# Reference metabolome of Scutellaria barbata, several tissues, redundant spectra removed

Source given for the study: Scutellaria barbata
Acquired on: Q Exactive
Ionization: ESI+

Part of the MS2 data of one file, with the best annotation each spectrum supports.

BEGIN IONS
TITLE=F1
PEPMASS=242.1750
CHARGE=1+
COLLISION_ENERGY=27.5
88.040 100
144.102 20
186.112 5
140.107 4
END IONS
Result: C13H24NO3+; most likely C13H23NO3 as [M+H]+. No structure assigned.
Assigned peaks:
m/z 88.040 C3H6NO2+ (loss of C10H18O)
m/z 140.107 C8H14NO+ (loss of C5H10O2)
m/z 144.102 C7H14NO2+ (loss of C6H10O)
m/z 186.112 C9H16NO3+ (loss of C4H8)

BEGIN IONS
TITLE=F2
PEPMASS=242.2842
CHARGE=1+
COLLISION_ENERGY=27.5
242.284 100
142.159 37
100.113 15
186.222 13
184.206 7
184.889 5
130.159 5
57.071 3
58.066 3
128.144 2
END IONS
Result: [M]+ of C16H36N: Tetrabutylammonium, CCCC[N+](CCCC)(CCCC)CCCC. Class: Organonitrogen compounds.
Candidates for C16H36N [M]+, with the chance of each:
95% Tetrabutylammonium, CCCC[N+](CCCC)(CCCC)CCCC
5% not listed
Assigned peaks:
m/z 57.071 C4H9+ (loss of C12H27N)
m/z 58.066 C3H8N+ (loss of C13H28)
m/z 100.113 C6H14N+ (loss of C10H22)
m/z 128.144 C8H18N+ (loss of C8H18)
m/z 130.159 C8H20N+ (loss of C8H16)
m/z 142.159 C9H20N+ (loss of C7H16)
m/z 184.206 C12H26N+ (loss of C4H10)
m/z 186.222 C12H28N+ (loss of C4H8)
m/z 242.284 C16H36N+ precursor

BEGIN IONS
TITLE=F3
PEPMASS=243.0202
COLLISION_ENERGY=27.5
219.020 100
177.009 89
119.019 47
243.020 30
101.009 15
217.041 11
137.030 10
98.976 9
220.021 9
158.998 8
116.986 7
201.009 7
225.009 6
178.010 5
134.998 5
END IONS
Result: Unassigned.

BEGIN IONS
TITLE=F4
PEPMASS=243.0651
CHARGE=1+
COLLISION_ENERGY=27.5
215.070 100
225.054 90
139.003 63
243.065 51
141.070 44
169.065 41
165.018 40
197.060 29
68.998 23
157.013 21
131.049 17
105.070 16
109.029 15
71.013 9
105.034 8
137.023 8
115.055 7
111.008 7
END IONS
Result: C14H11O4+; most likely C14H10O4 as [M+H]+. No structure assigned.
Candidates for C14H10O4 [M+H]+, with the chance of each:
13% 3-hydroxy-5-[(E)-2-oxo-4-phenylbut-3-enylidene]furan-2-one, O=C(C=Cc1ccccc1)C=C1C=C(O)C(=O)O1
13% 4-hydroxy-3-(3-phenylprop-2-enoyl)pyran-2-one, O=C(C=Cc1ccccc1)c1c(O)ccoc1=O
5% O=C(C=Cc1ccccc1)C1=C(O)C(O)=CC1=O (in silico)
5% 3-[(E)-3-phenylprop-2-enoyl]-3H-pyran-2,6-dione, O=C1C=CC(C(=O)C=Cc2ccccc2)C(=O)O1
64% not listed
Assigned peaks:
m/z 68.998 C3HO2+ (loss of C11H10O2)
m/z 71.013 C3H3O2+ (loss of C11H8O2)
m/z 105.034 C7H5O+ (loss of C7H6O3)
m/z 109.029 C6H5O2+ (loss of C8H6O2)
m/z 111.008 C5H3O3+ (loss of C9H8O)
m/z 115.055 C9H7+ (loss of C5H4O4)
m/z 131.049 C9H7O+ (loss of C5H4O3)
m/z 137.023 C7H5O3+ (loss of C7H6O)
m/z 141.070 C11H9+ (loss of C3H2O4)
m/z 165.018 C8H5O4+ (loss of C6H6)
m/z 169.065 C12H9O+ (loss of C2H2O3)
m/z 197.060 C13H9O2+ (loss of CH2O2)
m/z 215.070 C13H11O3+ (loss of CO)
m/z 225.054 C14H9O3+ (loss of H2O)
m/z 243.065 C14H11O4+ precursor

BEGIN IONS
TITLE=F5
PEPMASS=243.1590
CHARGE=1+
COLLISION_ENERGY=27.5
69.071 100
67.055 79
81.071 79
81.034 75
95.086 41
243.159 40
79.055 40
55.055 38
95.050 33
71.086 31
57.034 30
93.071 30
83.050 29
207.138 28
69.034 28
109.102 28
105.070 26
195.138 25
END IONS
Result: Composition C13H23O4+; not identified further.
Assigned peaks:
m/z 55.055 C4H7+ (loss of C9H16O4)
m/z 57.034 C3H5O+ (loss of C10H18O3)
m/z 67.055 C5H7+ (loss of C8H16O4)
m/z 69.034 C4H5O+ (loss of C9H18O3)
m/z 69.071 C5H9+ (loss of C8H14O4)
m/z 71.086 C5H11+ (loss of C8H12O4)
m/z 79.055 C6H7+ (loss of C7H16O4)
m/z 81.034 C5H5O+ (loss of C8H18O3)
m/z 81.071 C6H9+ (loss of C7H14O4)
m/z 83.050 C5H7O+ (loss of C8H16O3)
m/z 93.071 C7H9+ (loss of C6H14O4)
m/z 95.050 C6H7O+ (loss of C7H16O3)
m/z 95.086 C7H11+ (loss of C6H12O4)
m/z 105.070 C8H9+ (loss of C5H14O4)
m/z 109.102 C8H13+ (loss of C5H10O4)
m/z 195.138 C12H19O2+ (loss of CH4O2)
m/z 207.138 C13H19O2+ (loss of 2 H2O)
m/z 243.159 C13H23O4+ precursor

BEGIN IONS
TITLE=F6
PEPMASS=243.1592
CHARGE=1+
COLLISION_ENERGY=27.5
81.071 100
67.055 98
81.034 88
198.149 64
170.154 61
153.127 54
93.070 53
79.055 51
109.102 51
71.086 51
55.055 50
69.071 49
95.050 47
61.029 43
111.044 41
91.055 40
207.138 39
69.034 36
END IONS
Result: Composition C13H23O4+; not identified further.
Assigned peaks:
m/z 55.055 C4H7+ (loss of C9H16O4)
m/z 61.029 C2H5O2+ (loss of C11H18O2)
m/z 67.055 C5H7+ (loss of C8H16O4)
m/z 69.034 C4H5O+ (loss of C9H18O3)
m/z 69.071 C5H9+ (loss of C8H14O4)
m/z 71.086 C5H11+ (loss of C8H12O4)
m/z 79.055 C6H7+ (loss of C7H16O4)
m/z 81.034 C5H5O+ (loss of C8H18O3)
m/z 81.071 C6H9+ (loss of C7H14O4)
m/z 91.055 C7H7+ (loss of C6H16O4)
m/z 93.070 C7H9+ (loss of C6H14O4)
m/z 95.050 C6H7O+ (loss of C7H16O3)
m/z 109.102 C8H13+ (loss of C5H10O4)
m/z 111.044 C6H7O2+ (loss of C7H16O2)
m/z 153.127 C10H17O+ (loss of C3H6O3)
m/z 207.138 C13H19O2+ (loss of 2 H2O)

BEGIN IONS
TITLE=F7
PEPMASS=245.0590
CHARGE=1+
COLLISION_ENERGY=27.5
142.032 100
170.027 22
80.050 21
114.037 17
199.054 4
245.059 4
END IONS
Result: C9H13N2O4S+; most likely C9H12N2O4S as [M+H]+. No structure assigned.
Candidates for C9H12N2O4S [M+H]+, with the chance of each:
10% O=C(O)CNC(=O)C1CSC2CCC(=O)N21 (in silico)
5% O=C(O)CNC(=O)C12CCC(=O)N1CCS2 (in silico)
85% not listed
Assigned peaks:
m/z 80.050 C5H6N+ (loss of C4H7NO4S)
m/z 114.037 C5H8NS+ (loss of C4H5NO4)
m/z 142.032 C6H8NOS+ (loss of C3H5NO3)
m/z 170.027 C7H8NO2S+ (loss of C2H5NO2)
m/z 199.054 C8H11N2O2S+ (loss of CH2O2)
m/z 245.059 C9H13N2O4S+ precursor

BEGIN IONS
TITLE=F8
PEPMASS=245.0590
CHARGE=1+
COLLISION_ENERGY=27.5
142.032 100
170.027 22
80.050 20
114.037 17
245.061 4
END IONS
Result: C9H13N2O4S+; most likely C9H12N2O4S as [M+H]+. No structure assigned.
Candidates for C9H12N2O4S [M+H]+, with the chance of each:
10% O=C(O)CNC(=O)C1CSC2CCC(=O)N21 (in silico)
5% O=C(O)CNC(=O)C12CCC(=O)N1CCS2 (in silico)
85% not listed
Assigned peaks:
m/z 80.050 C5H6N+ (loss of C4H7NO4S)
m/z 114.037 C5H8NS+ (loss of C4H5NO4)
m/z 142.032 C6H8NOS+ (loss of C3H5NO3)
m/z 170.027 C7H8NO2S+ (loss of C2H5NO2)
m/z 245.061 C9H13N2O4S+ precursor
